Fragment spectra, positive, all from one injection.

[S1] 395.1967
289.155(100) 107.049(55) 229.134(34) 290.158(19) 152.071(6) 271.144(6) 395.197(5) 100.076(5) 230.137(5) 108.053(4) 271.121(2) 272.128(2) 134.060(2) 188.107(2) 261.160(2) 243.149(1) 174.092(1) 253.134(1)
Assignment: Ion C23H27N2O4+, likely [M+H]+ of C23H26N2O4; structure open. Eluted at 4.1 min.
Peak assignments: 100.076 C5H10NO+; 107.049 C7H7O+; 152.071 C8H10NO2+; 229.134 C14H17N2O+; 271.144 C16H19N2O2+; 289.155 C16H21N2O3+; 395.197 C23H27N2O4+ (precursor)

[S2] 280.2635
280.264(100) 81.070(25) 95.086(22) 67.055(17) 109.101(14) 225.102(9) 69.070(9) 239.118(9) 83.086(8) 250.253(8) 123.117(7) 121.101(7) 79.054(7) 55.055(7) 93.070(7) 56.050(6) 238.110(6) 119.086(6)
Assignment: Ion formula C18H34NO+; adduct and structure open. Eluted at 4.6 min.
Peak assignments: 55.055 C4H7+; 56.050 C3H6N+; 67.055 C5H7+; 69.070 C5H9+; 79.054 C6H7+; 81.070 C6H9+; 83.086 C6H11+; 93.070 C7H9+; 95.086 C7H11+; 109.101 C8H13+; 119.086 C9H11+; 121.101 C9H13+; 123.117 C9H15+; 250.253 C17H32N+ (loss of CH2O); 280.264 C18H34NO+ (precursor)

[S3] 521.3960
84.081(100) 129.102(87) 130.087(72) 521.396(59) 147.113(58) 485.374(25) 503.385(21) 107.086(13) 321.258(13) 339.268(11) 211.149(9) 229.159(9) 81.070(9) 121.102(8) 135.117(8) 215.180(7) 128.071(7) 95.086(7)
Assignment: Ion C30H53N2O5+, likely [M+H]+ of C30H52N2O5; structure open. Likely class: Steroids and steroid derivatives. Eluted at 3.8 min.
Peak assignments: 81.070 C6H9+; 84.081 C5H10N+; 95.086 C7H11+; 107.086 C8H11+; 121.102 C9H13+; 128.071 C6H10NO2+; 129.102 C6H13N2O+; 130.087 C6H12NO2+; 135.117 C10H15+; 147.113 C6H15N2O2+; 211.149 C16H19+; 215.180 C16H23+; 229.159 C16H21O+; 485.374 C30H49N2O3+ (loss of 2 H2O); 503.385 C30H51N2O4+ (loss of H2O); 521.396 C30H53N2O5+ (precursor)

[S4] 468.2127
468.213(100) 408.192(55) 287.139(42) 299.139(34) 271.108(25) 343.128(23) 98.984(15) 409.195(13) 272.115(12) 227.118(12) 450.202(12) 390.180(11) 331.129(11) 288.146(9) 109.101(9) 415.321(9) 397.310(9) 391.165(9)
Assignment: Ion C25H30N3O6+, likely [M+H]+ of C25H29N3O6; structure open. Likely class: Tetrapyrroles and derivatives. Eluted at 3.9 min.
Peak assignments: 109.101 C8H13+; 227.118 C14H15N2O+; 271.108 C15H15N2O3+; 287.139 C16H19N2O3+; 299.139 C17H19N2O3+; 331.129 C17H19N2O5+; 343.128 C18H19N2O5+; 391.165 C23H23N2O4+ (loss of C2H7NO2); 408.192 C23H26N3O4+ (loss of C2H4O2); 450.202 C25H28N3O5+ (loss of H2O); 468.213 C25H30N3O6+ (precursor)

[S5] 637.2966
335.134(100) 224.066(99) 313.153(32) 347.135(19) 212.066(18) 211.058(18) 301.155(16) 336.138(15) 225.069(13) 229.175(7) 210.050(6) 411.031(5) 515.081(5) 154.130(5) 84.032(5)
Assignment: No annotation. Eluted at 4.5 min.

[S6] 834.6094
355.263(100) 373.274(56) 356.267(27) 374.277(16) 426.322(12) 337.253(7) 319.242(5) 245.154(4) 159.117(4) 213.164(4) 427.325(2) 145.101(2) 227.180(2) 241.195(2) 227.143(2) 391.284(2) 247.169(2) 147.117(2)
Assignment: Ion formula C48H84NO10+; adduct and structure open. Eluted at 4.3 min.
Peak assignments: 319.242 C24H31+; 337.253 C24H33O+; 355.263 C24H35O2+; 373.274 C24H37O3+; 426.322 C24H44NO5+

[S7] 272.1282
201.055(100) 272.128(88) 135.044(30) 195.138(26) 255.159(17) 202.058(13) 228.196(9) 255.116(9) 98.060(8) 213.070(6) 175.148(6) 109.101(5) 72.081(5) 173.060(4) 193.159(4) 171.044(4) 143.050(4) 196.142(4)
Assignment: Ion formula C16H18NO3+; adduct and structure open. Likely class: Benzodioxoles. Eluted at 4.3 min.
Peak assignments: 72.081 C4H10N+; 98.060 C5H8NO+; 109.101 C8H13+; 135.044 C8H7O2+; 143.050 C10H7O+; 171.044 C11H7O2+; 173.060 C11H9O2+ (loss of C5H9NO); 201.055 C12H9O3+ (loss of C4H9N); 272.128 C16H18NO3+ (precursor)

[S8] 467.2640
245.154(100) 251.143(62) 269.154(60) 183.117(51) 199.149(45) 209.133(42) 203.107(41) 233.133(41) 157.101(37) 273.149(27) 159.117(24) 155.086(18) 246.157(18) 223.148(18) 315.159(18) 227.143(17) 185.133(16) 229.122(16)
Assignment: Ion C25H39O8+, likely [M+H]+ of C25H38O8; structure open. Eluted at 4.0 min.
Peak assignments: 155.086 C12H11+; 157.101 C12H13+; 159.117 C12H15+; 183.117 C14H15+; 185.133 C14H17+; 199.149 C15H19+; 203.107 C13H15O2+; 209.133 C16H17+; 223.148 C17H19+; 227.143 C16H19O+; 229.122 C15H17O2+; 233.133 C18H17+; 245.154 C16H21O2+; 251.143 C18H19O+; 273.149 C17H21O3+

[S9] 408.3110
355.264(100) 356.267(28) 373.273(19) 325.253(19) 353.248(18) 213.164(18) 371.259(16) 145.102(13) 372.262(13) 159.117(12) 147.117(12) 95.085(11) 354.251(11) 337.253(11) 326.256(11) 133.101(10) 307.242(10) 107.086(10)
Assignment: Ion C24H42NO4+, likely [M+NH4]+ of C24H38O4; structure open. Likely class: Steroids and steroid derivatives. Eluted at 3.8 min.
Peak assignments: 95.085 C7H11+; 107.086 C8H11+; 133.101 C10H13+; 145.102 C11H13+; 147.117 C11H15+; 159.117 C12H15+; 213.164 C16H21+; 307.242 C23H31+; 325.253 C23H33O+ (loss of CH9NO3); 337.253 C24H33O+ (loss of H9NO3); 355.264 C24H35O2+ (loss of 2 H2O + NH3); 373.273 C24H37O3+ (loss of H2O + NH3)
Candidates for C24H38O4 [M+NH4]+, with the chance of each: Apocholic acid, CC(CCC(=O)O)C1CCC2=C3CCC4CC(O)CCC4(C)C3CC(O)C21C (0.30); none of these (0.70)

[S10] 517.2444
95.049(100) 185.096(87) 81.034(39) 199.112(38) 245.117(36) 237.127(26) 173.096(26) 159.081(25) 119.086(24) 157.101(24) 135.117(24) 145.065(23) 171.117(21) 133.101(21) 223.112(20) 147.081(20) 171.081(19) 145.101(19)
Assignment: Ion C28H37O9+, likely [M+H]+ of C28H36O9; structure open. Eluted at 4.0 min.
Peak assignments: 81.034 C5H5O+; 95.049 C6H7O+; 119.086 C9H11+; 133.101 C10H13+; 135.117 C10H15+; 145.065 C10H9O+; 145.101 C11H13+; 147.081 C10H11O+; 157.101 C12H13+; 159.081 C11H11O+; 171.081 C12H11O+; 171.117 C13H15+; 173.096 C12H13O+; 185.096 C13H13O+; 199.112 C14H15O+; 223.112 C16H15O+; 237.127 C17H17O+; 245.117 C15H17O3+

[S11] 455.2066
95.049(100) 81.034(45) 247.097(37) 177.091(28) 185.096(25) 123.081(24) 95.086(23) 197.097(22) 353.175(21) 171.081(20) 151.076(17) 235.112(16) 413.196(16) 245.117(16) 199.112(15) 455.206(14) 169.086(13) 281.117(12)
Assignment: Ion formula C26H31O7+; adduct and structure open. Eluted at 4.0 min.
Peak assignments: 81.034 C5H5O+; 95.049 C6H7O+; 95.086 C7H11+; 123.081 C8H11O+; 151.076 C9H11O2+; 169.086 C9H13O3+; 171.081 C12H11O+; 177.091 C11H13O2+; 185.096 C13H13O+; 197.097 C14H13O+; 199.112 C14H15O+; 235.112 C17H15O+; 245.117 C15H17O3+; 247.097 C14H15O4+; 281.117 C18H17O3+; 353.175 C22H25O4+; 413.196 C24H29O6+ (loss of C2H2O); 455.206 C26H31O7+ (precursor)

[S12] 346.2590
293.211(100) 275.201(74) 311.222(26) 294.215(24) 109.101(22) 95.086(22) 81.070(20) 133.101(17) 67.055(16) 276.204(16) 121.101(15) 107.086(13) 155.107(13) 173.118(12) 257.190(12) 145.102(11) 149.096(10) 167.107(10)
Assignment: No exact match. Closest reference: alprostadil, CCCCCC(O)C=CC1C(O)CC(=O)C1CCCCCCC(=O)O ([M+NH4]+ 372.2744), shifted by -26.0157 (-C2H2). Ion C18H36NO5+, neutral C18H32O5. Treat the relationship as a lead only. Eluted at 4.5 min.
Peak assignments: 67.055 C5H7+; 81.070 C6H9+; 95.086 C7H11+; 107.086 C8H11+; 109.101 C8H13+; 121.101 C9H13+; 133.101 C10H13+; 145.102 C11H13+; 257.190 C18H25O+ (loss of H11NO4); 275.201 C18H27O2+ (loss of H9NO3); 293.211 C18H29O3+ (loss of 2 H2O + NH3); 311.222 C18H31O4+ (loss of H2O + NH3)

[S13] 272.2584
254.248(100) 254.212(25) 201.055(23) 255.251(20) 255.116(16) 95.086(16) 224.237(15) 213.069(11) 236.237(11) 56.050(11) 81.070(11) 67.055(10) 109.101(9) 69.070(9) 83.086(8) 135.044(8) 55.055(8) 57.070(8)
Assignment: Ion C16H34NO2+, likely [M+H]+ of C16H33NO2; structure open. Eluted at 4.4 min.
Peak assignments: 55.055 C4H7+; 56.050 C3H6N+; 57.070 C4H9+; 67.055 C5H7+; 69.070 C5H9+; 81.070 C6H9+; 83.086 C6H11+; 95.086 C7H11+; 109.101 C8H13+; 224.237 C15H30N+ (loss of CH4O2); 236.237 C16H30N+ (loss of 2 H2O); 254.248 C16H32NO+ (loss of H2O)

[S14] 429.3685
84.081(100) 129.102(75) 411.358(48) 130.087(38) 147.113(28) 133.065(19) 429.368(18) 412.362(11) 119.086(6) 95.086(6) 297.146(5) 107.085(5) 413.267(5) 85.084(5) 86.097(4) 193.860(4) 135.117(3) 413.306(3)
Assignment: Ion C24H49N2O4+, likely [M+H]+ of C24H48N2O4; structure open. Likely class: Carboxylic acids and derivatives. Eluted at 4.4 min.
Peak assignments: 84.081 C5H10N+; 86.097 C5H12N+; 95.086 C7H11+; 107.085 C8H11+; 119.086 C9H11+; 129.102 C6H13N2O+; 130.087 C6H12NO2+; 133.065 C9H9O+; 147.113 C6H15N2O2+; 411.358 C24H47N2O3+ (loss of H2O); 429.368 C24H49N2O4+ (precursor)
Candidates for C24H48N2O4 [M+H]+, with the chance of each: 6-amino-2-(12-hydroxyoctadecanoylamino)hexanoic acid, CCCCCCC(O)CCCCCCCCCCC(=O)NC(CCCCN)C(=O)O (0.45); CCCCCCCCCCCCCCCC(O)CC(=O)NC(CCCCN)C(=O)O (in silico) (0.06); none of these (0.49)

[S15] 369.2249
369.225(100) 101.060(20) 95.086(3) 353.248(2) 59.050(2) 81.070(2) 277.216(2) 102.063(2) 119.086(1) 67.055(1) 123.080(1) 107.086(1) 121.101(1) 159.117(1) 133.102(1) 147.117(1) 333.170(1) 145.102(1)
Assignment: Ion C18H34NaO6+, likely [M+Na]+ of C18H34O6; structure open. This ion alone may not settle the call. Eluted at 3.8 min.
Peak assignments: 59.050 C3H7O+; 67.055 C5H7+; 81.070 C6H9+; 95.086 C7H11+; 101.060 C5H9O2+; 107.086 C8H11+; 119.086 C9H11+; 121.101 C9H13+; 123.080 C8H11O+; 133.102 C10H13+; 145.102 C11H13+; 147.117 C11H15+; 159.117 C12H15+; 277.216 C18H29O2+ (loss of H5NaO4); 369.225 C18H34NaO6+ (precursor)

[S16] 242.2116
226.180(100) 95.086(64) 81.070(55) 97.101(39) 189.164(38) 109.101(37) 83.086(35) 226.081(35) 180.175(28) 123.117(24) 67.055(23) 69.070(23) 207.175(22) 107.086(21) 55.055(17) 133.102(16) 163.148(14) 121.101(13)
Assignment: Ion formula C14H28NO2+; adduct and structure open. Eluted at 4.5 min.
Peak assignments: 55.055 C4H7+; 67.055 C5H7+; 69.070 C5H9+; 81.070 C6H9+; 83.086 C6H11+; 95.086 C7H11+; 97.101 C7H13+; 107.086 C8H11+; 109.101 C8H13+; 121.101 C9H13+; 123.117 C9H15+; 133.102 C10H13+; 163.148 C12H19+ (loss of C2H9NO2); 180.175 C12H22N+ (loss of C2H6O2); 189.164 C14H21+ (loss of 2 H2O + NH3); 207.175 C14H23O+ (loss of H2O + NH3); 226.180 C13H24NO2+ (loss of CH4)

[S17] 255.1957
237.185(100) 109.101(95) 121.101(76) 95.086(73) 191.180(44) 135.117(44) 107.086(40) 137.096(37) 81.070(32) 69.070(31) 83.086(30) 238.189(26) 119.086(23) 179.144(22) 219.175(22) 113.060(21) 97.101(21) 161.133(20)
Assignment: Ion formula C15H27O3+; adduct and structure open. Eluted at 4.6 min.
Peak assignments: 69.070 C5H9+; 81.070 C6H9+; 83.086 C6H11+; 95.086 C7H11+; 97.101 C7H13+; 107.086 C8H11+; 109.101 C8H13+; 113.060 C6H9O2+; 119.086 C9H11+; 121.101 C9H13+; 135.117 C10H15+; 137.096 C9H13O+; 161.133 C12H17+ (loss of C3H10O3); 179.144 C12H19O+ (loss of C3H8O2); 191.180 C14H23+ (loss of CH2O2 + H2O); 219.175 C15H23O+ (loss of 2 H2O); 237.185 C15H25O2+ (loss of H2O)

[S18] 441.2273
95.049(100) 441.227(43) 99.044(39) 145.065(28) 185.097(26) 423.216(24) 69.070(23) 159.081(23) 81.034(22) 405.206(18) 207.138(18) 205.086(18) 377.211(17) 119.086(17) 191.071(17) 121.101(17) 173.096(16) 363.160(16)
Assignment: Ion formula C26H33O6+; adduct and structure open. Eluted at 4.3 min.
Peak assignments: 69.070 C5H9+; 81.034 C5H5O+; 95.049 C6H7O+; 99.044 C5H7O2+; 119.086 C9H11+; 121.101 C9H13+; 145.065 C10H9O+; 159.081 C11H11O+; 173.096 C12H13O+; 185.097 C13H13O+; 191.071 C11H11O3+; 205.086 C12H13O3+; 207.138 C13H19O2+; 363.160 C23H23O4+ (loss of C3H10O2); 377.211 C25H29O3+ (loss of CH2O2 + H2O); 405.206 C26H29O4+ (loss of 2 H2O); 423.216 C26H31O5+ (loss of H2O); 441.227 C26H33O6+ (precursor)

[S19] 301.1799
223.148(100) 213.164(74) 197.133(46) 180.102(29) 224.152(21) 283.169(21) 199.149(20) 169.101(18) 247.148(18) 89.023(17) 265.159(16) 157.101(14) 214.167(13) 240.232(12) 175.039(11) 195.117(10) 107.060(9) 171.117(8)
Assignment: Ion formula C19H25O3+; adduct and structure open. Eluted at 4.2 min.
Peak assignments: 89.023 C3H5O3+; 157.101 C12H13+; 169.101 C13H13+; 171.117 C13H15+; 175.039 C10H7O3+; 195.117 C15H15+; 197.133 C15H17+; 199.149 C15H19+; 213.164 C16H21+ (loss of C3H4O3); 223.148 C17H19+ (loss of C2H6O3); 247.148 C19H19+ (loss of 3 H2O); 265.159 C19H21O+ (loss of 2 H2O); 283.169 C19H23O2+ (loss of H2O)

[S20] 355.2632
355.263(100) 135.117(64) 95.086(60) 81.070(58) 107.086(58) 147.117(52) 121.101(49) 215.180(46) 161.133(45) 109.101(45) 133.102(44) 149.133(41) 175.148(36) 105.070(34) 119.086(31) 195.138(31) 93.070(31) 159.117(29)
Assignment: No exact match. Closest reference: ChenoDeoxyCholic acid, CC(CCC(=O)O)C1CCC2C3C(O)CC4CC(O)CCC4(C)C3CCC12C ([M+H-2H2O]+ 357.2788), shifted by -2.0157 (-H2). Ion formula C24H35O2+. The scaffold is a hypothesis. Eluted at 4.3 min.
Peak assignments: 81.070 C6H9+; 93.070 C7H9+; 95.086 C7H11+; 105.070 C8H9+; 107.086 C8H11+; 109.101 C8H13+; 119.086 C9H11+; 121.101 C9H13+; 133.102 C10H13+; 135.117 C10H15+; 147.117 C11H15+; 149.133 C11H17+; 159.117 C12H15+; 161.133 C12H17+; 175.148 C13H19+; 195.138 C12H19O2+; 215.180 C16H23+; 355.263 C24H35O2+ (precursor)

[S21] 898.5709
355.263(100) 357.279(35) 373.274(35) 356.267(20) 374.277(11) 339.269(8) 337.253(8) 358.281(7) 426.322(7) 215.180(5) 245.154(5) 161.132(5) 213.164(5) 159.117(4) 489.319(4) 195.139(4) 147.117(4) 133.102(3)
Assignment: Unknown. Eluted at 4.3 min.

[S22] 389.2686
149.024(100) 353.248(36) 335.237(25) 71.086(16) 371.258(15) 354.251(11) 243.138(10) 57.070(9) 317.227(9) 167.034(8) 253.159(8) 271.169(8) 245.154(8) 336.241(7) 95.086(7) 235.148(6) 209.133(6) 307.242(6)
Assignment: Ion formula C24H37O4+; adduct and structure open. Likely class: Steroids and steroid derivatives. Eluted at 4.0 min.
Peak assignments: 57.070 C4H9+; 71.086 C5H11+; 95.086 C7H11+; 149.024 C8H5O3+; 167.034 C8H7O4+; 209.133 C16H17+; 243.138 C16H19O2+; 245.154 C16H21O2+; 271.169 C18H23O2+; 307.242 C23H31+ (loss of CH6O4); 317.227 C24H29+ (loss of H8O4); 335.237 C24H31O+ (loss of 3 H2O); 353.248 C24H33O2+ (loss of 2 H2O); 371.258 C24H35O3+ (loss of H2O)

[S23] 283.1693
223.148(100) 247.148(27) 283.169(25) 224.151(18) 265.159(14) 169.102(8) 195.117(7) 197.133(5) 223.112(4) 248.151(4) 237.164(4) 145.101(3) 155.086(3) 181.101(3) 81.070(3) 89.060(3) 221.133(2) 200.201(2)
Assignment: Ion formula C19H23O2+; adduct and structure open. Eluted at 4.2 min.
Peak assignments: 169.102 C13H13+; 195.117 C15H15+ (loss of C4H8O2); 197.133 C15H17+ (loss of C4H6O2); 223.112 C16H15O+ (loss of C3H8O); 223.148 C17H19+ (loss of C2H4O2); 247.148 C19H19+ (loss of 2 H2O); 265.159 C19H21O+ (loss of H2O); 283.169 C19H23O2+ (precursor)

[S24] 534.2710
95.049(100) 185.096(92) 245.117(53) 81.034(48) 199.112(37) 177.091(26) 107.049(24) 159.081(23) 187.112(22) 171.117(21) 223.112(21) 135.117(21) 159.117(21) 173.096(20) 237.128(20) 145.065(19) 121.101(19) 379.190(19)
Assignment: Ion C28H40NO9+, likely [M+NH4]+ of C28H36O9; structure open. Eluted at 4.0 min.
Peak assignments: 81.034 C5H5O+; 95.049 C6H7O+; 107.049 C7H7O+; 121.101 C9H13+; 135.117 C10H15+; 145.065 C10H9O+; 159.081 C11H11O+; 159.117 C12H15+; 171.117 C13H15+; 173.096 C12H13O+; 177.091 C11H13O2+; 185.096 C13H13O+; 187.112 C13H15O+; 199.112 C14H15O+; 223.112 C16H15O+; 237.128 C17H17O+; 245.117 C15H17O3+

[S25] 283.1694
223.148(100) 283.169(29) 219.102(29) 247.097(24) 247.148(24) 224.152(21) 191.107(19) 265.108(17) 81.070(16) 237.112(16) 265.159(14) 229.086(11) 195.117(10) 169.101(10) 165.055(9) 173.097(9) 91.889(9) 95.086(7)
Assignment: Ion formula C19H23O2+; adduct and structure open. Eluted at 3.7 min.
Peak assignments: 81.070 C6H9+; 95.086 C7H11+; 169.101 C13H13+; 173.097 C12H13O+; 191.107 C12H15O2+ (loss of C7H8); 195.117 C15H15+ (loss of C4H8O2); 223.148 C17H19+ (loss of C2H4O2); 247.148 C19H19+ (loss of 2 H2O); 265.159 C19H21O+ (loss of H2O); 283.169 C19H23O2+ (precursor)

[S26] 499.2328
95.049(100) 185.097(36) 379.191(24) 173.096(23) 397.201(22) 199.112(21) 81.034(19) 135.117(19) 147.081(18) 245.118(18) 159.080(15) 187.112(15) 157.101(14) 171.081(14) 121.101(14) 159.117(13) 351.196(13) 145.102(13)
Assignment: Ion formula C28H35O8+; adduct and structure open. Eluted at 4.2 min.
Peak assignments: 81.034 C5H5O+; 95.049 C6H7O+; 121.101 C9H13+; 135.117 C10H15+; 145.102 C11H13+; 147.081 C10H11O+; 157.101 C12H13+; 159.080 C11H11O+; 159.117 C12H15+; 171.081 C12H11O+; 173.096 C12H13O+; 185.097 C13H13O+; 187.112 C13H15O+; 199.112 C14H15O+; 245.118 C15H17O3+; 351.196 C23H27O3+; 379.191 C24H27O4+; 397.201 C24H29O5+

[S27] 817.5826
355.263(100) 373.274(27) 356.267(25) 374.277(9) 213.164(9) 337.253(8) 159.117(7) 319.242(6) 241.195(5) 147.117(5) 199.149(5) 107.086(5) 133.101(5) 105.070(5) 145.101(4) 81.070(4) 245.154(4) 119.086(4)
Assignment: Ion formula C48H81O10+; adduct and structure open. Likely class: Steroids and steroid derivatives. Eluted at 3.8 min.
Peak assignments: 81.070 C6H9+; 105.070 C8H9+; 107.086 C8H11+; 133.101 C10H13+; 145.101 C11H13+; 147.117 C11H15+; 159.117 C12H15+; 199.149 C15H19+; 213.164 C16H21+; 241.195 C18H25+; 319.242 C24H31+; 337.253 C24H33O+; 355.263 C24H35O2+; 373.274 C24H37O3+
Candidates for C24H40O5 [2M+H]+, with the chance of each: cholic acid, CC(CCC(=O)O)C1CCC2C3C(O)CC4CC(O)CCC4(C)C3CC(O)C12C (0.30); none of these (0.70)

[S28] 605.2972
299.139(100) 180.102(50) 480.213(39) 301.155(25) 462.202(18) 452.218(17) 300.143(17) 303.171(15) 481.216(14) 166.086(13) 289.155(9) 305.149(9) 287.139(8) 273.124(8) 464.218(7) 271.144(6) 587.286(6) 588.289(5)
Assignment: Ion C33H41N4O7+, likely [M+H]+ of C33H40N4O7; structure open. Likely class: Tetrapyrroles and derivatives. Eluted at 3.8 min.
Peak assignments: 166.086 C9H12NO2+; 180.102 C10H14NO2+; 271.144 C16H19N2O2+; 273.124 C15H17N2O3+; 287.139 C16H19N2O3+; 289.155 C16H21N2O3+; 299.139 C17H19N2O3+; 301.155 C17H21N2O3+; 303.171 C17H23N2O3+; 305.149 C16H21N2O4+; 452.218 C25H30N3O5+; 462.202 C26H28N3O5+; 464.218 C26H30N3O5+; 480.213 C26H30N3O6+; 587.286 C33H39N4O6+ (loss of H2O)

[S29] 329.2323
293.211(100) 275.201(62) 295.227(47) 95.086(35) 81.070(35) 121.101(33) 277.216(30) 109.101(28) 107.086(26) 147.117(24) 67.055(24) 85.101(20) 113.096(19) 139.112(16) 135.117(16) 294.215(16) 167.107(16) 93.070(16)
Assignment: Ion formula C18H33O5+; adduct and structure open. Likely class: Fatty Acyls. Eluted at 4.5 min.
Peak assignments: 67.055 C5H7+; 81.070 C6H9+; 85.101 C6H13+; 93.070 C7H9+; 95.086 C7H11+; 107.086 C8H11+; 109.101 C8H13+; 113.096 C7H13O+; 121.101 C9H13+; 135.117 C10H15+; 139.112 C9H15O+; 147.117 C11H15+; 167.107 C10H15O2+; 275.201 C18H27O2+ (loss of 3 H2O); 293.211 C18H29O3+ (loss of 2 H2O)
